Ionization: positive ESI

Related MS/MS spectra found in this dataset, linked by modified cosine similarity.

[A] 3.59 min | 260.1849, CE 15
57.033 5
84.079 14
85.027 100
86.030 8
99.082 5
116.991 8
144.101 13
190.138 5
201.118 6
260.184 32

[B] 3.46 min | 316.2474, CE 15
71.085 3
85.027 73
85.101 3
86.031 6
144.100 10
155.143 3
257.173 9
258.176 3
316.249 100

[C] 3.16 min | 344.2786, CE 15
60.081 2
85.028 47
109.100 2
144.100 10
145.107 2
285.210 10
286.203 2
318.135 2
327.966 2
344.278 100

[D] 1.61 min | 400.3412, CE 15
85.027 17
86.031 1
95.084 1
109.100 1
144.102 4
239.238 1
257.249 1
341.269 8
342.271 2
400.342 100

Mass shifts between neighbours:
D - B: 84.094 (+C6H12)
B - A: 56.063 (+C4H8)
D - C: 56.063 (+C4H8)

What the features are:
B: Lipid: CAR 10:0 (C17H33NO4, [M+H]+). Branching and the place of the chain on the backbone are not determined.
D: CAR 16:0, C23H45NO4, [M+H]+; acylcarnitine by its class-specific fragments.
A: Composition C13H26NO4+; not identified further.
C: Level 3: C19H37NO4 | [M+H]+ | CAR 12:0 or isomer.
